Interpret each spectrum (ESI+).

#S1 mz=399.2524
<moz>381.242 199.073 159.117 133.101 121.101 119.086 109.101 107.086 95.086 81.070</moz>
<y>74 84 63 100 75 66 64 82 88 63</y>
<ion>"C25H33O3+ (loss of H2O)" "" "" "" "" "C9H11+" "C8H13+" "C8H11+" "C7H11+" "C6H9+"</ion>
Interpretation: Ion formula C25H35O4+; adduct and structure open. tR 643 s.

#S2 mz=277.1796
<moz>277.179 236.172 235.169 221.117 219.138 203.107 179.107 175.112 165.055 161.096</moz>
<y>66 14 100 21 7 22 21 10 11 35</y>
<ion>"C17H25O3+ precursor" "" "C15H23O2+ (loss of C2H2O)" "C13H17O3+ (loss of C4H8)" "C14H19O2+ (loss of C3H6O)" "C13H15O2+ (loss of C4H10O)" "C11H15O2+ (loss of C6H10O)" "C12H15O+" "C9H9O3+" ""</ion>
Interpretation: Ion formula C17H25O3+; adduct and structure open. tR 619 s.

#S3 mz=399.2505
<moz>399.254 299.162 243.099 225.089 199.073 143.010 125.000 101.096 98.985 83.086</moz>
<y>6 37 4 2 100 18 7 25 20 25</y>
<ion>"C18H40O7P+ precursor" "C12H28O6P+ (piece *OP(=O)(OCCOCCCC)OCCOCCCC)" "C8H20O6P+" "C8H18O5P+" "C6H16O5P+" "C2H8O5P+" "C2H6O4P+" "C6H13O+ (piece *CCOCCCC)" "H4O4P+" "C6H11+"</ion>
Interpretation: Putatively Tri(butoxyethyl)phosphate (C18H39O7P, [M+H]+): CCCCOCCOP(=O)(OCCOCCCC)OCCOCCCC Regioisomers cannot be ruled out by MS2. tR 621 s.

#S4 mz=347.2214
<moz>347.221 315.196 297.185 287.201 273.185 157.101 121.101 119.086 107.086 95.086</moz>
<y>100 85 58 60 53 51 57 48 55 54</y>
<ion>"C21H31O4+ precursor" "C20H27O3+ (loss of CH4O)" "C20H25O2+ (loss of CH6O2)" "C19H27O2+ (loss of C2H4O2)" "C18H25O2+ (loss of C3H6O2)" "C12H13+" "" "C9H11+" "C8H11+" "C7H11+"</ion>
Interpretation: Ion formula C21H31O4+; adduct and structure open. tR 621 s.

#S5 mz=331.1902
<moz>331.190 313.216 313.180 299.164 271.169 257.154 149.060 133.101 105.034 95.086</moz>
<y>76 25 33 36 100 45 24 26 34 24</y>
<ion>"C20H27O4+ precursor" "" "C20H25O3+ (loss of H2O)" "C19H23O3+ (loss of CH4O)" "C18H23O2+ (loss of C2H4O2)" "C17H21O2+ (loss of C3H6O2)" "C9H9O2+" "" "C7H5O+" "C7H11+"</ion>
Interpretation: Ion formula C20H27O4+; adduct and structure open. tR 617 s.

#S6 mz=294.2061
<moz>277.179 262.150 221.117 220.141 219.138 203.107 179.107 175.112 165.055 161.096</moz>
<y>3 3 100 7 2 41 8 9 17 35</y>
<ion>"" "" "C13H17O3+ (loss of C4H11N)" "" "" "" "C11H15O2+" "C12H15O+" "C9H9O3+" ""</ion>
Interpretation: Ion formula C17H28NO3+; adduct and structure open. Class: Benzene and substituted derivatives. tR 625 s.

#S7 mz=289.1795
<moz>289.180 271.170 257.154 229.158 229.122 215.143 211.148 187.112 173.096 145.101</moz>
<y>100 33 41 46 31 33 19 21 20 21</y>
<ion>"C18H25O3+ precursor" "C18H23O2+ (loss of H2O)" "C17H21O2+ (loss of CH4O)" "C16H21O+ (loss of C2H4O2)" "C15H17O2+ (loss of C3H8O)" "C15H19O+ (loss of C3H6O2)" "C16H19+ (loss of C2H6O3)" "C13H15O+" "" ""</ion>
Interpretation: Ion formula C18H25O3+; adduct and structure open. tR 605 s.

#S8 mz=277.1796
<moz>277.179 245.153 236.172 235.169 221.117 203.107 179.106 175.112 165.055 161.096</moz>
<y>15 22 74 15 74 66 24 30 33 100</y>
<ion>"C17H25O3+ precursor" "C16H21O2+ (loss of CH4O)" "" "C15H23O2+ (loss of C2H2O)" "C13H17O3+ (loss of C4H8)" "C13H15O2+ (loss of C4H10O)" "C11H15O2+ (loss of C6H10O)" "C12H15O+" "C9H9O3+" ""</ion>
Interpretation: Ion formula C17H25O3+; adduct and structure open. tR 613 s.

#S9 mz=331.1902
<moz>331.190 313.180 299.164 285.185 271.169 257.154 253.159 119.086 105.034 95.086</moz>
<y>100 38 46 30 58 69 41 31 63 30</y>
<ion>"C20H27O4+ precursor" "C20H25O3+ (loss of H2O)" "C19H23O3+ (loss of CH4O)" "C19H25O2+ (loss of CH2O2)" "C18H23O2+ (loss of C2H4O2)" "C17H21O2+ (loss of C3H6O2)" "C18H21O+ (loss of C2H6O3)" "C9H11+" "C7H5O+" "C7H11+"</ion>
Interpretation: Ion formula C20H27O4+; adduct and structure open. tR 610 s.

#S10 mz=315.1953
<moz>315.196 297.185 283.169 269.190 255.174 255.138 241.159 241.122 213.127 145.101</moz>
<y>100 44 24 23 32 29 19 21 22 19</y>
<ion>"C20H27O3+ precursor" "C20H25O2+ (loss of H2O)" "" "" "" "C17H19O2+ (loss of C3H8O)" "C17H21O+ (loss of C3H6O2)" "C16H17O2+ (loss of C4H10O)" "C15H17O+" ""</ion>
Interpretation: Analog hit: 7-hydroxy-10-(hydroxymethyl)-4,8,11,15-tetramethylbicyclo[11.2.0]pentadeca-4,8,14-trien-6-one | CC1=CC(=O)C(O)C(C)=CC(CO)C(C)CC2C=C(C)C2CC1 | [M+H-2H2O]+ | delta +31.9898 | +O2. That gives C20H27O3+. The link is tentative. tR 614 s.

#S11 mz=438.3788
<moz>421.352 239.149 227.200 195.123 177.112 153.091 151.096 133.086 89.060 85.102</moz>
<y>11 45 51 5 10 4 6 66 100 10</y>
<ion>"C23H49O6+ (loss of NH3)" "C10H23O6+" "C14H27O2+" "C8H19O5+" "" "C9H13O2+" "C6H15O4+" "" "" "C6H13+"</ion>
Interpretation: C23H52NO6+; most likely C23H48O6 as [M+NH4]+. No structure assigned. tR 664 s.
Ranked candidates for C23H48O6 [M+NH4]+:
2-[2-[2-[2-(2-tridecoxyethoxy)ethoxy]ethoxy]ethoxy]ethanol, CCCCCCCCCCCCCOCCOCCOCCOCCOCCO 0.45
none of these 0.55

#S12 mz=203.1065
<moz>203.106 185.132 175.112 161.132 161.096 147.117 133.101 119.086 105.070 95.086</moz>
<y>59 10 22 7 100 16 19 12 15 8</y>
<ion>"C13H15O2+ precursor" "" "C12H15O+ (loss of CO)" "" "" "C11H15+ (loss of C2O2)" "" "C9H11+ (loss of C4H4O2)" "C8H9+ (loss of C5H6O2)" "C7H11+"</ion>
Interpretation: Ion formula C13H15O2+; adduct and structure open. tR 613 s.

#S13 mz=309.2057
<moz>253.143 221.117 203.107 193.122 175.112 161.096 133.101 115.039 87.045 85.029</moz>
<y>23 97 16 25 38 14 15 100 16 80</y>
<ion>"C14H21O4+ (loss of C4H8)" "C13H17O3+ (loss of C5H12O)" "" "C12H17O2+" "C12H15O+" "" "" "C5H7O3+" "C4H7O2+" "C4H5O2+"</ion>
Interpretation: C18H29O4+; most likely C18H28O4 as [M+H]+. No structure assigned. tR 618 s.

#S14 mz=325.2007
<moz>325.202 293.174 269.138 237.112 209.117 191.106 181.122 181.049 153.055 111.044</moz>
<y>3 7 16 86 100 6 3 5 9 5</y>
<ion>"C18H29O5+ precursor" "C17H25O4+ (loss of CH4O)" "C14H21O5+ (loss of C4H8)" "C13H17O4+ (loss of C5H12O)" "C12H17O3+" "C12H15O2+" "" "C9H9O4+" "C8H9O3+" "C6H7O2+"</ion>
Interpretation: Best ion formula, uncertain: C18H29O5+. tR 605 s.

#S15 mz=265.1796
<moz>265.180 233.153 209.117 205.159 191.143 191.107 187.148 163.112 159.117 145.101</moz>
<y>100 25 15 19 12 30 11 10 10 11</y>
<ion>"C16H25O3+ precursor" "C15H21O2+ (loss of CH4O)" "C12H17O3+ (loss of C4H8)" "C14H21O+ (loss of C2H4O2)" "C13H19O+ (loss of C3H6O2)" "C12H15O2+ (loss of C4H10O)" "C14H19+ (loss of C2H6O3)" "C11H15O+" "" ""</ion>
Interpretation: Ion formula C16H25O3+; adduct and structure open. tR 611 s.

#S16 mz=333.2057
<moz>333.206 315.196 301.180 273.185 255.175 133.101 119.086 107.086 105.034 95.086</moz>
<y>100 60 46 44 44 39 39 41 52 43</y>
<ion>"C20H29O4+ precursor" "C20H27O3+ (loss of H2O)" "C19H25O3+ (loss of CH4O)" "C18H25O2+ (loss of C2H4O2)" "C18H23O+ (loss of C2H6O3)" "" "C9H11+" "C8H11+" "C7H5O+" "C7H11+"</ion>
Interpretation: Ion formula C20H29O4+; adduct and structure open. tR 609 s.

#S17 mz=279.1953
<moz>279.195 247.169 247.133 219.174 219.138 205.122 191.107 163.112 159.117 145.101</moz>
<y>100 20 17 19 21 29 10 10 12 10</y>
<ion>"C17H27O3+ precursor" "C16H23O2+ (loss of CH4O)" "" "C15H23O+ (loss of C2H4O2)" "C14H19O2+ (loss of C3H8O)" "C13H17O2+ (loss of C4H10O)" "C12H15O2+ (loss of C5H12O)" "C11H15O+" "" ""</ion>
Interpretation: Ion formula C17H27O3+; adduct and structure open. tR 608 s.

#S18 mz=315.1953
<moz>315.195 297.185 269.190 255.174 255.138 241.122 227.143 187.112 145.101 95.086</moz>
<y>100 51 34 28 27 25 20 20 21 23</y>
<ion>"C20H27O3+ precursor" "C20H25O2+ (loss of H2O)" "C19H25O+ (loss of CH2O2)" "C18H23O+ (loss of C2H4O2)" "C17H19O2+ (loss of C3H8O)" "C16H17O2+ (loss of C4H10O)" "C16H19O+ (loss of C4H8O2)" "C13H15O+" "" "C7H11+"</ion>
Interpretation: Ion formula C20H27O3+; adduct and structure open. tR 608 s.

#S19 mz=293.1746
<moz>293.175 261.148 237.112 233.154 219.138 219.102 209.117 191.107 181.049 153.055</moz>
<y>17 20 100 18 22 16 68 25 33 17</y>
<ion>"C17H25O4+ precursor" "C16H21O3+ (loss of CH4O)" "C13H17O4+ (loss of C4H8)" "C15H21O2+ (loss of C2H4O2)" "C14H19O2+ (loss of C3H6O2)" "C13H15O3+ (loss of C4H10O)" "C12H17O3+ (loss of C5H8O)" "C12H15O2+" "C9H9O4+" "C8H9O3+"</ion>
Interpretation: Ion formula C17H25O4+; adduct and structure open. tR 606 s.

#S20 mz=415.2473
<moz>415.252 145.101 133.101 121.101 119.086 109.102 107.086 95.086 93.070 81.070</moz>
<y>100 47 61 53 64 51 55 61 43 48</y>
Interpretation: Unknown. tR 623 s.

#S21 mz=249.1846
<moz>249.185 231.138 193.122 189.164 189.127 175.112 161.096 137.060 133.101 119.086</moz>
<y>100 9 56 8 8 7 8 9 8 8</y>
<ion>"C16H25O2+ precursor" "" "C12H17O2+ (loss of C4H8)" "C14H21+ (loss of C2H4O2)" "C13H17O+ (loss of C3H8O)" "C12H15O+ (loss of C4H10O)" "" "C8H9O2+" "" "C9H11+"</ion>
Interpretation: Ion formula C16H25O2+; adduct and structure open. tR 611 s.

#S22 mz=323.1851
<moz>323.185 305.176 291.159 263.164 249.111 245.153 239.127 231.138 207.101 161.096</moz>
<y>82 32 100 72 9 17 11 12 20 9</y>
<ion>"C18H27O5+ precursor" "C18H25O4+ (loss of H2O)" "C17H23O4+ (loss of CH4O)" "C16H23O3+ (loss of C2H4O2)" "" "C16H21O2+ (loss of C2H6O3)" "C13H19O4+ (loss of C5H8O)" "C15H19O2+ (loss of C3H8O3)" "C12H15O3+" ""</ion>
Interpretation: C18H27O5+; most likely C18H26O5 as [M+H]+. No structure assigned. tR 603 s.

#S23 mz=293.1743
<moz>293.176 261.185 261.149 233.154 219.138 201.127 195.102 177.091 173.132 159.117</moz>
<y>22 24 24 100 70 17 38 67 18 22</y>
<ion>"C17H25O4+ precursor" "" "C16H21O3+ (loss of CH4O)" "C15H21O2+ (loss of C2H4O2)" "C14H19O2+ (loss of C3H6O2)" "C14H17O+ (loss of C3H8O3)" "C11H15O3+ (loss of C6H10O)" "C11H13O2+" "C13H17+" ""</ion>
Interpretation: Ion formula C17H25O4+; adduct and structure open. tR 615 s.

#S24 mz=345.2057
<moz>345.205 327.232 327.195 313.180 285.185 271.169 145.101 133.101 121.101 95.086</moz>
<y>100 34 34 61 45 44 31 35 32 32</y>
<ion>"C21H29O4+ precursor" "" "C21H27O3+ (loss of H2O)" "C20H25O3+ (loss of CH4O)" "C19H25O2+ (loss of C2H4O2)" "C18H23O2+ (loss of C3H6O2)" "" "" "" "C7H11+"</ion>
Interpretation: Ion formula C21H29O4+; adduct and structure open. tR 623 s.

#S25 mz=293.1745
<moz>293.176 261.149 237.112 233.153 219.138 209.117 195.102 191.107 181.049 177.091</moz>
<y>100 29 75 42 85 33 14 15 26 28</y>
<ion>"C17H25O4+ precursor" "C16H21O3+ (loss of CH4O)" "C13H17O4+ (loss of C4H8)" "C15H21O2+ (loss of C2H4O2)" "C14H19O2+ (loss of C3H6O2)" "C12H17O3+ (loss of C5H8O)" "C11H15O3+ (loss of C6H10O)" "C12H15O2+" "C9H9O4+" "C11H13O2+"</ion>
Interpretation: Ion formula C17H25O4+; adduct and structure open. tR 621 s.

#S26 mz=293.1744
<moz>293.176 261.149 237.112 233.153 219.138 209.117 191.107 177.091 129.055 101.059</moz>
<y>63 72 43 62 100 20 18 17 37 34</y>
<ion>"C17H25O4+ precursor" "C16H21O3+ (loss of CH4O)" "C13H17O4+ (loss of C4H8)" "C15H21O2+ (loss of C2H4O2)" "C14H19O2+ (loss of C3H6O2)" "C12H17O3+ (loss of C5H8O)" "C12H15O2+" "C11H13O2+" "C6H9O3+" "C5H9O2+"</ion>
Interpretation: Ion formula C17H25O4+; adduct and structure open. tR 628 s.

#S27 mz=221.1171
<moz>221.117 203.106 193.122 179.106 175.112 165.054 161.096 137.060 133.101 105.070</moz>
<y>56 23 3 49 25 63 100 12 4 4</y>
<ion>"C13H17O3+ precursor" "C13H15O2+ (loss of H2O)" "" "C11H15O2+ (loss of C2H2O)" "C12H15O+ (loss of CH2O2)" "C9H9O3+ (loss of C4H8)" "" "C8H9O2+ (loss of C5H8O)" "" ""</ion>
Interpretation: Ion formula C13H17O3+; adduct and structure open. tR 618 s.

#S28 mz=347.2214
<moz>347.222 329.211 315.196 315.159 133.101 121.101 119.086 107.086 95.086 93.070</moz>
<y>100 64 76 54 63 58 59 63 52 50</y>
<ion>"C21H31O4+ precursor" "C21H29O3+ (loss of H2O)" "C20H27O3+ (loss of CH4O)" "" "" "" "C9H11+" "C8H11+" "C7H11+" "C7H9+"</ion>
Interpretation: Ion formula C21H31O4+; adduct and structure open. tR 611 s.

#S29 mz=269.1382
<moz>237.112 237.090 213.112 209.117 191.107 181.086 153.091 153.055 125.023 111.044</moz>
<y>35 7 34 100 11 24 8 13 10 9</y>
<ion>"C13H17O4+ (loss of CH4O)" "" "C11H17O4+ (loss of C3H4O)" "C12H17O3+ (loss of C2H4O2)" "C12H15O2+ (loss of C2H6O3)" "C10H13O3+ (loss of C4H8O2)" "C9H13O2+" "C8H9O3+" "C6H5O3+" "C6H7O2+"</ion>
Interpretation: Ion formula C14H21O5+; adduct and structure open. tR 606 s.

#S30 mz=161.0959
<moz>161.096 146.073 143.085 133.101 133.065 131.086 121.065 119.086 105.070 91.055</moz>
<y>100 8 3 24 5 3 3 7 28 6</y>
<ion>"" "C10H10O+•" "C11H11+ (loss of H2O)" "" "" "C10H11+ (loss of CH2O)" "C8H9O+ (loss of C3H4)" "C9H11+ (loss of C2H2O)" "C8H9+ (loss of C3H4O)" "C7H7+ (loss of C4H6O)"</ion>
Interpretation: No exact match. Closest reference: 4-Phenyl-3-buten-2-one, CC(=O)C=Cc1ccccc1 ([M+H]+ 147.0804), shifted by +14.0157 (+CH2). Ion C11H13O+, neutral C11H12O. Suggests one more CH2 (methylated form or homolog). Treat the relationship as a lead only. Possibly an in-source product of S27. tR 614 s.

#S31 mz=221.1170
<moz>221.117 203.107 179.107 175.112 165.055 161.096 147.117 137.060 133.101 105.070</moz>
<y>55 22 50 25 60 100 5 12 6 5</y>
<ion>"C13H17O3+ precursor" "C13H15O2+ (loss of H2O)" "C11H15O2+ (loss of C2H2O)" "C12H15O+ (loss of CH2O2)" "C9H9O3+ (loss of C4H8)" "" "C11H15+ (loss of C2H2O3)" "C8H9O2+ (loss of C5H8O)" "" "C8H9+"</ion>
Interpretation: Ion formula C13H17O3+; adduct and structure open. tR 624 s.

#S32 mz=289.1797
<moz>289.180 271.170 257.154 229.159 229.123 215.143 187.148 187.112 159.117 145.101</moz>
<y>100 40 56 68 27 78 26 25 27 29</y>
<ion>"C18H25O3+ precursor" "C18H23O2+ (loss of H2O)" "C17H21O2+ (loss of CH4O)" "C16H21O+ (loss of C2H4O2)" "C15H17O2+ (loss of C3H8O)" "C15H19O+ (loss of C3H6O2)" "C14H19+" "C13H15O+" "" ""</ion>
Interpretation: Ion formula C18H25O3+; adduct and structure open. tR 618 s.

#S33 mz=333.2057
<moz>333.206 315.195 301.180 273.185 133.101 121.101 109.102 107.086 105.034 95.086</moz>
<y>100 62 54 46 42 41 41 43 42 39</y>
<ion>"C20H29O4+ precursor" "C20H27O3+ (loss of H2O)" "C19H25O3+ (loss of CH4O)" "C18H25O2+ (loss of C2H4O2)" "" "" "C8H13+" "C8H11+" "C7H5O+" "C7H11+"</ion>
Interpretation: Ion formula C20H29O4+; adduct and structure open. tR 616 s.

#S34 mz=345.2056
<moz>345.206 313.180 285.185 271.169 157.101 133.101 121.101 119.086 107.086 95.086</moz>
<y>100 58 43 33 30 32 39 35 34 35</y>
<ion>"C21H29O4+ precursor" "C20H25O3+ (loss of CH4O)" "C19H25O2+ (loss of C2H4O2)" "C18H23O2+ (loss of C3H6O2)" "C12H13+" "" "" "C9H11+" "C8H11+" "C7H11+"</ion>
Interpretation: Ion formula C21H29O4+; adduct and structure open. tR 631 s.

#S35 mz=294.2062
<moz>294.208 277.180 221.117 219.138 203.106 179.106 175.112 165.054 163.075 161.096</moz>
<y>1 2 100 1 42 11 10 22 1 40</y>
<ion>"C17H28NO3+ precursor" "" "C13H17O3+ (loss of C4H11N)" "" "" "C11H15O2+" "C12H15O+" "C9H9O3+" "" ""</ion>
Interpretation: Ion formula C17H28NO3+; adduct and structure open. tR 619 s.

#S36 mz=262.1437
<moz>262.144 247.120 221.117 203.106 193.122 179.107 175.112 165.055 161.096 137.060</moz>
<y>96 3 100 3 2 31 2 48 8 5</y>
<ion>"C15H20NO3+ precursor" "" "C13H17O3+ (loss of C2H3N)" "" "" "C11H15O2+ (loss of C4H5NO)" "" "C9H9O3+ (loss of C6H11N)" "" "C8H9O2+"</ion>
Interpretation: Ion formula C15H20NO3+; adduct and structure open. tR 618 s.

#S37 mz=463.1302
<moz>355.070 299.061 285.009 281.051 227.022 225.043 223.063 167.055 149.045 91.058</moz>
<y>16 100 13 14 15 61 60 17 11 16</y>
<ion>"C19H10F3N2O2+" "C16H13NO3S+•" "" "C16H11NO2S+•" "" "" "" "" "" "C4H11S+"</ion>
Interpretation: [M+H-2H2O]+ of C23H25F3N2O5S; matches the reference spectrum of CC1CN(c2ccc(OC(F)(F)F)cc2)CC(C)N1S(=O)(=O)c1cccc2c1CC(C(=O)O)C2. No standard was run, so an isomer is possible. tR 648 s.

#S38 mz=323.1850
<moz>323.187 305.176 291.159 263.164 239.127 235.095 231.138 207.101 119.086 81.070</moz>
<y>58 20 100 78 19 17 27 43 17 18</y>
<ion>"C18H27O5+ precursor" "C18H25O4+ (loss of H2O)" "C17H23O4+ (loss of CH4O)" "C16H23O3+ (loss of C2H4O2)" "" "" "C15H19O2+ (loss of C3H8O3)" "C12H15O3+" "C9H11+" "C6H9+"</ion>
Interpretation: C18H27O5+; most likely C18H26O5 as [M+H]+. No structure assigned. tR 609 s.

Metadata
Source given for the study: environmental samples
Instrument: Q Exactive
Preparation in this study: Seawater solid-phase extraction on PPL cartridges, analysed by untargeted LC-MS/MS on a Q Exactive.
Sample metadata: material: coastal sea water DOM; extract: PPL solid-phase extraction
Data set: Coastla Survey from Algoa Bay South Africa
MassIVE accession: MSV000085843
